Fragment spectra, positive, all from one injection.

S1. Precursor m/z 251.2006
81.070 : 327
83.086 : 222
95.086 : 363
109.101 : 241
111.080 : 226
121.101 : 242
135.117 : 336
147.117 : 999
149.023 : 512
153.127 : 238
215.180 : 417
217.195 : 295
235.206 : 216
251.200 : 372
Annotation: The ion is C16H27O2+. (p = 1.00). Elutes at 5.6 min.
Peaks: m/z 81.070 C6H9+; m/z 83.086 C6H11+; m/z 95.086 C7H11+; m/z 109.101 C8H13+; m/z 111.080 C7H11O+; m/z 147.117 C11H15+; m/z 153.127 C10H17O+; m/z 215.180 C16H23+; m/z 251.200 C16H27O2+ precursor

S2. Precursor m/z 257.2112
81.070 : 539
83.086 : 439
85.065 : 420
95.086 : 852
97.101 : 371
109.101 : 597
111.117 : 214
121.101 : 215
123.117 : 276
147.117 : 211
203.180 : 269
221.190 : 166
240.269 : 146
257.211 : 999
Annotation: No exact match. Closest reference: Brassylic acid, O=C(O)CCCCCCCCCCCC(=O)O ([M+H-H2O]+ 227.1642), shifted by +30.0470 (+C2H6). Ion formula C15H29O3+. The formula is firmer than the structure. Elutes at 5.7 min.
Peaks: m/z 81.070 C6H9+; m/z 83.086 C6H11+; m/z 85.065 C5H9O+; m/z 95.086 C7H11+; m/z 97.101 C7H13+; m/z 109.101 C8H13+; m/z 111.117 C8H15+; m/z 203.180 C15H23+; m/z 221.190 C15H25O+; m/z 257.211 C15H29O3+ precursor

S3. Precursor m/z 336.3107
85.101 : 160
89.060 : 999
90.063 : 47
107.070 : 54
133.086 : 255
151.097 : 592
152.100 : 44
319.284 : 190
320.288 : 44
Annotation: [M+NH4]+ of C18H38O4: Triethylene Glycol Monododecyl Ether, CCCCCCCCCCCCOCCOCCOCCO, or an isomer much like it. (p = 0.95). Elutes at 5.7 min.
Peaks: m/z 85.101 C6H13+; m/z 107.070 C4H11O3+; m/z 151.097 C6H15O4+; m/z 319.284 C18H39O4+
Structure candidates for C18H38O4 [M+NH4]+, most likely first: 0.36 Triethylene Glycol Monododecyl Ether, CCCCCCCCCCCCOCCOCCOCCO; 0.06 2-[2-[2-(10-methylundecoxy)ethoxy]ethoxy]ethanol, CC(C)CCCCCCCCCOCCOCCOCCO; 0.05 2-[2-[2-(3-methylundecoxy)ethoxy]ethoxy]ethanol, CCCCCCCCC(C)CCOCCOCCOCCO; 0.04 2-[2-[2-(9-methylundecoxy)ethoxy]ethoxy]ethanol, CCC(C)CCCCCCCCOCCOCCOCCO; 0.03 2-[2-[2-(5-methylundecoxy)ethoxy]ethoxy]ethanol, CCCCCCC(C)CCCCOCCOCCOCCO; 0.46 something else

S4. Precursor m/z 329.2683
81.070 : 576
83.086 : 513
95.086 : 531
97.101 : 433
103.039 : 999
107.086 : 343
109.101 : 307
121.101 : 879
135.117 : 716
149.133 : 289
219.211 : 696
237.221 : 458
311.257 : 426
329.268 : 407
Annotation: Likely formula C19H36O4 ([M+H]+, ion C19H37O4+). Likely class: Glycerolipids. (p = 0.98). Elutes at 5.7 min.
Peaks: m/z 81.070 C6H9+; m/z 83.086 C6H11+; m/z 95.086 C7H11+; m/z 97.101 C7H13+; m/z 103.039 C4H7O3+; m/z 107.086 C8H11+; m/z 109.101 C8H13+; m/z 219.211 C16H27+; m/z 237.221 C16H29O+; m/z 311.257 C19H35O3+; m/z 329.268 C19H37O4+ precursor

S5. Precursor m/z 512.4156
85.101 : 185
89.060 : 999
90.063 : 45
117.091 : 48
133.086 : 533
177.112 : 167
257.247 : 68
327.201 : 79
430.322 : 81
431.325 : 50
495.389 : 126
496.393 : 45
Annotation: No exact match. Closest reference: Polidocanol, CCCCCCCCCCCCOCCOCCOCCOCCOCCOCCOCCOCCOCCO ([M+NH4]+ 600.4681), shifted by -88.0524 (-C4H8O2). Formula C26H54O8, [M+NH4]+. The formula is firmer than the structure. Elutes at 5.8 min.
Peaks: m/z 85.101 C6H13+; m/z 89.060 C4H9O2+; m/z 117.091 C6H13O2+; m/z 133.086 C6H13O3+; m/z 177.112 C8H17O4+; m/z 257.247 C16H33O2+; m/z 327.201 C14H31O8+; m/z 495.389 C26H55O8+

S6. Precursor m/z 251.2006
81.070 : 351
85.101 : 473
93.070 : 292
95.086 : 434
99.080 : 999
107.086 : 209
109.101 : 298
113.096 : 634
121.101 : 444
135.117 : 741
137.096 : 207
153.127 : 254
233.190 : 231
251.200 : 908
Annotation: The ion is C16H27O2+. (p = 1.00). Elutes at 5.8 min.
Peaks: m/z 81.070 C6H9+; m/z 85.101 C6H13+; m/z 93.070 C7H9+; m/z 95.086 C7H11+; m/z 99.080 C6H11O+; m/z 107.086 C8H11+; m/z 109.101 C8H13+; m/z 113.096 C7H13O+; m/z 137.096 C9H13O+; m/z 153.127 C10H17O+; m/z 233.190 C16H25O+; m/z 251.200 C16H27O2+ precursor

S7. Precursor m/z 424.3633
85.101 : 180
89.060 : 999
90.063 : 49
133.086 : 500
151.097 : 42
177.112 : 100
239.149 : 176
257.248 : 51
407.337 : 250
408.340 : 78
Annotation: [M+NH4]+ of C22H46O6: Laureth-5, CCCCCCCCCCCCOCCOCCOCCOCCOCCO, or an isomer much like it. (p = 0.95). Elutes at 5.8 min.
Peaks: m/z 85.101 C6H13+; m/z 151.097 C6H15O4+; m/z 239.149 C10H23O6+; m/z 407.337 C22H47O6+
Structure candidates for C22H46O6 [M+NH4]+, most likely first: 0.41 Laureth-5, CCCCCCCCCCCCOCCOCCOCCOCCOCCO; 0.59 something else

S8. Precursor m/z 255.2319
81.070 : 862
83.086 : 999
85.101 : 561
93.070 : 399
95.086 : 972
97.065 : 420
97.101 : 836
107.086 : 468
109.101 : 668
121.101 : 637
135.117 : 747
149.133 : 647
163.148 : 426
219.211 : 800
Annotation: The ion is C16H31O2+. (p = 1.00). Elutes at 5.8 min.
Peaks: m/z 81.070 C6H9+; m/z 83.086 C6H11+; m/z 85.101 C6H13+; m/z 93.070 C7H9+; m/z 95.086 C7H11+; m/z 97.065 C6H9O+; m/z 97.101 C7H13+; m/z 107.086 C8H11+; m/z 109.101 C8H13+; m/z 219.211 C16H27+

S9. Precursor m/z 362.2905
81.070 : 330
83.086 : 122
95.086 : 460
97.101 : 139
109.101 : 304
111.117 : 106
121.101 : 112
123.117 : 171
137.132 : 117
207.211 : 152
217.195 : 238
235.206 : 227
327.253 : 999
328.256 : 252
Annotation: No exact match. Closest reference: MG 15:0;O ([M+NH4]+ 350.2901), shifted by +12.0000 (+C). Formula C19H36O5, [M+NH4]+. Treat the relationship as a lead only. Elutes at 5.8 min.
Peaks: m/z 81.070 C6H9+; m/z 83.086 C6H11+; m/z 95.086 C7H11+; m/z 97.101 C7H13+; m/z 109.101 C8H13+; m/z 111.117 C8H15+; m/z 217.195 C16H25+; m/z 235.206 C16H27O+; m/z 327.253 C19H35O4+

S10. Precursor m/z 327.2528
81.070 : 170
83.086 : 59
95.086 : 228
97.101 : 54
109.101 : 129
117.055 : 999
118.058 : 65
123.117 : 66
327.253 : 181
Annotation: The ion is C19H35O4+. (p = 0.98). Elutes at 5.9 min.
Peaks: m/z 81.070 C6H9+; m/z 83.086 C6H11+; m/z 95.086 C7H11+; m/z 97.101 C7H13+; m/z 109.101 C8H13+; m/z 117.055 C5H9O3+; m/z 327.253 C19H35O4+ precursor

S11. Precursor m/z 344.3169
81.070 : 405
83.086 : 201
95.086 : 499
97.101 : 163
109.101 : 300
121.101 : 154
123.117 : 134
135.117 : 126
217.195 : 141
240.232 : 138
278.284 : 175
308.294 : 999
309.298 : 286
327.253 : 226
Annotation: Likely formula C20H41NO3 ([M+H]+, ion C20H42NO3+). (p = 0.96). Elutes at 5.9 min.
Peaks: m/z 81.070 C6H9+; m/z 83.086 C6H11+; m/z 95.086 C7H11+; m/z 97.101 C7H13+; m/z 109.101 C8H13+; m/z 240.232 C15H30NO+; m/z 278.284 C19H36N+; m/z 308.294 C20H38NO+

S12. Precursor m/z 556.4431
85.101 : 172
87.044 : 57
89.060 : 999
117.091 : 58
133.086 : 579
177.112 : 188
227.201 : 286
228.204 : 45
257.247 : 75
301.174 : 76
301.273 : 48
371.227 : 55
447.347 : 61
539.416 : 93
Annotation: The ion is C28H62NO9+. (p = 1.00). Elutes at 5.9 min.
Peaks: m/z 85.101 C6H13+; m/z 87.044 C4H7O2+; m/z 89.060 C4H9O2+; m/z 117.091 C6H13O2+; m/z 133.086 C6H13O3+; m/z 177.112 C8H17O4+; m/z 227.201 C14H27O2+; m/z 257.247 C16H33O2+; m/z 301.273 C18H37O3+; m/z 371.227 C16H35O9+; m/z 539.416 C28H59O9+

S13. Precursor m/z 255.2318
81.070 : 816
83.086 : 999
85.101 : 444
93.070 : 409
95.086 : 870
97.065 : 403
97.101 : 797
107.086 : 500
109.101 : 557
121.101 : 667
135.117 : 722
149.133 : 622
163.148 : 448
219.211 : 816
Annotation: The ion is C16H31O2+. (p = 1.00). Elutes at 5.9 min.
Peaks: m/z 81.070 C6H9+; m/z 83.086 C6H11+; m/z 85.101 C6H13+; m/z 93.070 C7H9+; m/z 95.086 C7H11+; m/z 97.065 C6H9O+; m/z 97.101 C7H13+; m/z 107.086 C8H11+; m/z 109.101 C8H13+; m/z 219.211 C16H27+

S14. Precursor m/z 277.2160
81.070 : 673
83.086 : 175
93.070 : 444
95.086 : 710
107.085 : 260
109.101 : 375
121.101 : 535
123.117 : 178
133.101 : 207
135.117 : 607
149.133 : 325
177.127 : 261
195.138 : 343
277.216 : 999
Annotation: The ion is C18H29O2+. (p = 1.00). Elutes at 5.9 min.
Peaks: m/z 81.070 C6H9+; m/z 83.086 C6H11+; m/z 93.070 C7H9+; m/z 95.086 C7H11+; m/z 107.085 C8H11+; m/z 109.101 C8H13+; m/z 133.101 C10H13+; m/z 177.127 C12H17O+; m/z 195.138 C12H19O2+; m/z 277.216 C18H29O2+ precursor

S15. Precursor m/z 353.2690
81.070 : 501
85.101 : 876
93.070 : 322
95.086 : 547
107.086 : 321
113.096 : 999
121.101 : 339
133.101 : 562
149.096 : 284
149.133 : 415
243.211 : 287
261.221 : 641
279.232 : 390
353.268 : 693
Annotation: The ion is C21H37O4+. (p = 1.00). Elutes at 5.9 min.
Peaks: m/z 81.070 C6H9+; m/z 85.101 C6H13+; m/z 93.070 C7H9+; m/z 95.086 C7H11+; m/z 107.086 C8H11+; m/z 113.096 C7H13O+; m/z 133.101 C10H13+; m/z 149.096 C10H13O+; m/z 243.211 C18H27+; m/z 261.221 C18H29O+; m/z 279.232 C18H31O2+; m/z 353.268 C21H37O4+ precursor

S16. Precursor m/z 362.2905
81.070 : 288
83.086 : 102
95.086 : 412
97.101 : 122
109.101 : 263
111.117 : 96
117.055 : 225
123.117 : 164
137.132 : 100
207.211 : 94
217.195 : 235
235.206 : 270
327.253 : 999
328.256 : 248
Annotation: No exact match. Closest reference: MG 15:0;O ([M+NH4]+ 350.2901), shifted by +12.0000 (+C). Formula C19H36O5, [M+NH4]+. The scaffold is a hypothesis. Elutes at 5.9 min.
Peaks: m/z 81.070 C6H9+; m/z 83.086 C6H11+; m/z 95.086 C7H11+; m/z 97.101 C7H13+; m/z 109.101 C8H13+; m/z 111.117 C8H15+; m/z 117.055 C5H9O3+; m/z 217.195 C16H25+; m/z 235.206 C16H27O+; m/z 327.253 C19H35O4+

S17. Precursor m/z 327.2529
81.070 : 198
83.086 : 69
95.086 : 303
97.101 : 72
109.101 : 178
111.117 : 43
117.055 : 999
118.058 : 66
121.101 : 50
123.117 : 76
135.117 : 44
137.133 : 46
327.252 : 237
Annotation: The ion is C19H35O4+. (p = 0.98). Elutes at 6.0 min.
Peaks: m/z 81.070 C6H9+; m/z 83.086 C6H11+; m/z 95.086 C7H11+; m/z 97.101 C7H13+; m/z 109.101 C8H13+; m/z 111.117 C8H15+; m/z 117.055 C5H9O3+; m/z 137.133 C10H17+; m/z 327.252 C19H35O4+ precursor

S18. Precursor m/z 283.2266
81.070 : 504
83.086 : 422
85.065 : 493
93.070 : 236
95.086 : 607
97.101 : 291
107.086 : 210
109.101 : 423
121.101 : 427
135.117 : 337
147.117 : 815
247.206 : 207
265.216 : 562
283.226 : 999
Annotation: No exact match. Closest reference: Brassylic acid, O=C(O)CCCCCCCCCCCC(=O)O ([M+H-H2O]+ 227.1642), shifted by +56.0626 (+C4H8). That gives C17H31O3+. Treat the relationship as a lead only. Elutes at 6.0 min.
Peaks: m/z 81.070 C6H9+; m/z 83.086 C6H11+; m/z 85.065 C5H9O+; m/z 93.070 C7H9+; m/z 95.086 C7H11+; m/z 97.101 C7H13+; m/z 107.086 C8H11+; m/z 109.101 C8H13+; m/z 147.117 C11H15+; m/z 247.206 C17H27O+; m/z 265.216 C17H29O2+; m/z 283.226 C17H31O3+ precursor

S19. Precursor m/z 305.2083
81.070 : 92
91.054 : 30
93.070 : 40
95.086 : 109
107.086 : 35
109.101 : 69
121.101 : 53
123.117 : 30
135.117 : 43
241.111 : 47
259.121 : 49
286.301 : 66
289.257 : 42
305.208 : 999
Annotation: The ion is C17H30NaO3+. This ion alone may not settle the call. (p = 0.97). Elutes at 6.0 min.
Peaks: m/z 81.070 C6H9+; m/z 91.054 C7H7+; m/z 93.070 C7H9+; m/z 95.086 C7H11+; m/z 107.086 C8H11+; m/z 109.101 C8H13+; m/z 305.208 C17H30NaO3+ precursor

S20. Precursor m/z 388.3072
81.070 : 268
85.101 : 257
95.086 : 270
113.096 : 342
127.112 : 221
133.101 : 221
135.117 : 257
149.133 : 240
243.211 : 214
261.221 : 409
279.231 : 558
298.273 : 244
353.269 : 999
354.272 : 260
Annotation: The ion is C21H42NO5+. (p = 0.99). Elutes at 6.0 min.
Peaks: m/z 81.070 C6H9+; m/z 85.101 C6H13+; m/z 95.086 C7H11+; m/z 113.096 C7H13O+; m/z 127.112 C8H15O+; m/z 133.101 C10H13+; m/z 243.211 C18H27+; m/z 261.221 C18H29O+; m/z 279.231 C18H31O2+; m/z 298.273 C18H36NO2+; m/z 353.269 C21H37O4+

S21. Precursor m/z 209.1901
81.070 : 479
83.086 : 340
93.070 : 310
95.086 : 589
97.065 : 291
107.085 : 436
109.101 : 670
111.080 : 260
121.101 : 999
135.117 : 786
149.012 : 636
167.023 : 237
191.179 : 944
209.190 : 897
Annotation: The ion is C14H25O+. (p = 1.00). Elutes at 6.0 min.
Peaks: m/z 81.070 C6H9+; m/z 83.086 C6H11+; m/z 93.070 C7H9+; m/z 95.086 C7H11+; m/z 97.065 C6H9O+; m/z 107.085 C8H11+; m/z 109.101 C8H13+; m/z 111.080 C7H11O+; m/z 191.179 C14H23+; m/z 209.190 C14H25O+ precursor

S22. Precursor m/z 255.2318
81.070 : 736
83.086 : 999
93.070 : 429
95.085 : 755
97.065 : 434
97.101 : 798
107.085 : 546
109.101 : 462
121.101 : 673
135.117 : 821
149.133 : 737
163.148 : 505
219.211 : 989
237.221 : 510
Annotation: The ion is C16H31O2+. (p = 1.00). Elutes at 6.0 min.
Peaks: m/z 81.070 C6H9+; m/z 83.086 C6H11+; m/z 93.070 C7H9+; m/z 95.085 C7H11+; m/z 97.065 C6H9O+; m/z 97.101 C7H13+; m/z 107.085 C8H11+; m/z 109.101 C8H13+; m/z 219.211 C16H27+; m/z 237.221 C16H29O+

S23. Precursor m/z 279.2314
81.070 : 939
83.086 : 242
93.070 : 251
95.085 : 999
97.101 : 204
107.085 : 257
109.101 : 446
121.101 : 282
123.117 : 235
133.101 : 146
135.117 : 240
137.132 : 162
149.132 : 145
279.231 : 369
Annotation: The ion is C18H31O2+. Likely class: Fatty Acyls. (p = 1.00). Elutes at 6.0 min.
Peaks: m/z 81.070 C6H9+; m/z 83.086 C6H11+; m/z 93.070 C7H9+; m/z 95.085 C7H11+; m/z 97.101 C7H13+; m/z 107.085 C8H11+; m/z 109.101 C8H13+; m/z 133.101 C10H13+; m/z 137.132 C10H17+; m/z 279.231 C18H31O2+ precursor

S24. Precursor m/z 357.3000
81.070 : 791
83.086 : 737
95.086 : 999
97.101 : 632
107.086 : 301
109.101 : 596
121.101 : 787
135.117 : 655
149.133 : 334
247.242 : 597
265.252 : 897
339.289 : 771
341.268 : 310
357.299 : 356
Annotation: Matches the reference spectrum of MG 18:1: C21H40O4, ion [M+H]+. Elutes at 6.0 min.
Peaks: m/z 81.070 C6H9+; m/z 83.086 C6H11+; m/z 95.086 C7H11+; m/z 97.101 C7H13+; m/z 107.086 C8H11+; m/z 109.101 C8H13+; m/z 247.242 C18H31+; m/z 265.252 C18H33O+; m/z 339.289 C21H39O3+; m/z 357.299 C21H41O4+ precursor

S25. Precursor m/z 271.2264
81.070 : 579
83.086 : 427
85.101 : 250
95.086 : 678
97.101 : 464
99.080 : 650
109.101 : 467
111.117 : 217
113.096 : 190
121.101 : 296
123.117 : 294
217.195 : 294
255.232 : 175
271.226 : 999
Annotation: The ion is C16H31O3+. (p = 1.00). Elutes at 6.0 min.
Peaks: m/z 81.070 C6H9+; m/z 83.086 C6H11+; m/z 85.101 C6H13+; m/z 95.086 C7H11+; m/z 97.101 C7H13+; m/z 99.080 C6H11O+; m/z 109.101 C8H13+; m/z 111.117 C8H15+; m/z 113.096 C7H13O+; m/z 217.195 C16H25+; m/z 271.226 C16H31O3+ precursor

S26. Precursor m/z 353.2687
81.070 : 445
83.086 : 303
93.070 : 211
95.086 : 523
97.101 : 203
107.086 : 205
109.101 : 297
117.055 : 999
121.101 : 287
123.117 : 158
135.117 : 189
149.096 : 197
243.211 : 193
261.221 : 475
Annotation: The ion is C21H37O4+. (p = 1.00) Possibly an in-source product of S20. Elutes at 6.0 min.
Peaks: m/z 81.070 C6H9+; m/z 83.086 C6H11+; m/z 93.070 C7H9+; m/z 95.086 C7H11+; m/z 97.101 C7H13+; m/z 107.086 C8H11+; m/z 109.101 C8H13+; m/z 117.055 C5H9O3+; m/z 149.096 C10H13O+; m/z 243.211 C18H27+; m/z 261.221 C18H29O+

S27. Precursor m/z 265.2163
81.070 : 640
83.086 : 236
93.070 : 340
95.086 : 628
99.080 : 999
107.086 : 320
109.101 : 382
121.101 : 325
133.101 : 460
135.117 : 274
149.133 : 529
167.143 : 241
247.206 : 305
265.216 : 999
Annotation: The ion is C17H29O2+. (p = 1.00). Elutes at 6.0 min.
Peaks: m/z 81.070 C6H9+; m/z 83.086 C6H11+; m/z 93.070 C7H9+; m/z 95.086 C7H11+; m/z 99.080 C6H11O+; m/z 107.086 C8H11+; m/z 109.101 C8H13+; m/z 133.101 C10H13+; m/z 167.143 C11H19O+; m/z 247.206 C17H27O+; m/z 265.216 C17H29O2+ precursor

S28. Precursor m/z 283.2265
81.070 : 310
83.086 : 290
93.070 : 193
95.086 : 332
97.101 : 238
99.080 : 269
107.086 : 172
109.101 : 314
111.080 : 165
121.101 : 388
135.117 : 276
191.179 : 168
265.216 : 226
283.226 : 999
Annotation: The ion is C17H31O3+. (p = 0.99). Elutes at 6.1 min.
Peaks: m/z 81.070 C6H9+; m/z 83.086 C6H11+; m/z 93.070 C7H9+; m/z 95.086 C7H11+; m/z 97.101 C7H13+; m/z 99.080 C6H11O+; m/z 107.086 C8H11+; m/z 109.101 C8H13+; m/z 111.080 C7H11O+; m/z 191.179 C14H23+; m/z 265.216 C17H29O2+; m/z 283.226 C17H31O3+ precursor

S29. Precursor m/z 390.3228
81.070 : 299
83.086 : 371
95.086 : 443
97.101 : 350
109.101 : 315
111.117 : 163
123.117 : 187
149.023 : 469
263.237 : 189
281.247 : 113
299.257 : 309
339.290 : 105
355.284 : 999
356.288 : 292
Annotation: Likely formula C21H40O5 ([M+NH4]+, ion C21H44NO5+). (p = 0.95). Elutes at 6.1 min.
Peaks: m/z 81.070 C6H9+; m/z 83.086 C6H11+; m/z 95.086 C7H11+; m/z 97.101 C7H13+; m/z 109.101 C8H13+; m/z 111.117 C8H15+; m/z 263.237 C18H31O+; m/z 281.247 C18H33O2+; m/z 299.257 C18H35O3+; m/z 355.284 C21H39O4+

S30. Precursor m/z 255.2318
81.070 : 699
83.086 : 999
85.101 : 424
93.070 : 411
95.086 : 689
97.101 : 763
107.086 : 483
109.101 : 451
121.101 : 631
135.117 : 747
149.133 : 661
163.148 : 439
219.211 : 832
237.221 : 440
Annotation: The ion is C16H31O2+. Likely class: Fatty Acyls. (p = 1.00). Elutes at 6.1 min.
Peaks: m/z 81.070 C6H9+; m/z 83.086 C6H11+; m/z 85.101 C6H13+; m/z 93.070 C7H9+; m/z 95.086 C7H11+; m/z 97.101 C7H13+; m/z 107.086 C8H11+; m/z 109.101 C8H13+; m/z 219.211 C16H27+; m/z 237.221 C16H29O+

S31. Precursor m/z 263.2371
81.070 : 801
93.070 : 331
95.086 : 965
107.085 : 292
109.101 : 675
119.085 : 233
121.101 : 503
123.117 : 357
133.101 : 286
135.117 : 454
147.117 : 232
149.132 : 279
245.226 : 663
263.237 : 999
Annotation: The ion is C18H31O+. (p = 1.00). Elutes at 6.1 min.
Peaks: m/z 81.070 C6H9+; m/z 93.070 C7H9+; m/z 95.086 C7H11+; m/z 107.085 C8H11+; m/z 109.101 C8H13+; m/z 119.085 C9H11+; m/z 133.101 C10H13+; m/z 147.117 C11H15+; m/z 245.226 C18H29+; m/z 263.237 C18H31O+ precursor

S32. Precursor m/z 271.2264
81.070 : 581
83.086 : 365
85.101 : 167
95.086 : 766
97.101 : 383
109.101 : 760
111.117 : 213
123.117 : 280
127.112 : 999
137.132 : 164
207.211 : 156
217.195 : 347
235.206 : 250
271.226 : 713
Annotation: The ion is C16H31O3+. (p = 1.00). Elutes at 6.1 min.
Peaks: m/z 81.070 C6H9+; m/z 83.086 C6H11+; m/z 85.101 C6H13+; m/z 95.086 C7H11+; m/z 97.101 C7H13+; m/z 109.101 C8H13+; m/z 111.117 C8H15+; m/z 127.112 C8H15O+; m/z 137.132 C10H17+; m/z 207.211 C15H27+; m/z 217.195 C16H25+; m/z 235.206 C16H27O+; m/z 271.226 C16H31O3+ precursor

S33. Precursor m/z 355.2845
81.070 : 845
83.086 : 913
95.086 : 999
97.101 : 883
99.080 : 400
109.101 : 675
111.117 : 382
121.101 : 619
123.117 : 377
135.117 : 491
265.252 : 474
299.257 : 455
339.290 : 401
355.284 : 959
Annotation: The ion is C21H39O4+. (p = 1.00). Elutes at 6.1 min.
Peaks: m/z 81.070 C6H9+; m/z 83.086 C6H11+; m/z 95.086 C7H11+; m/z 97.101 C7H13+; m/z 99.080 C6H11O+; m/z 109.101 C8H13+; m/z 111.117 C8H15+; m/z 265.252 C18H33O+; m/z 299.257 C18H35O3+; m/z 355.284 C21H39O4+ precursor

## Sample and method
Organisms in the study include: Homo sapiens, Propionibacterium acnes
Acquired on: Q Exactive
Preparation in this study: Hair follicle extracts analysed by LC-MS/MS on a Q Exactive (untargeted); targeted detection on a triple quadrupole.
Material: hair follicle extract
Title: hair follicles propimycin detection
Tags: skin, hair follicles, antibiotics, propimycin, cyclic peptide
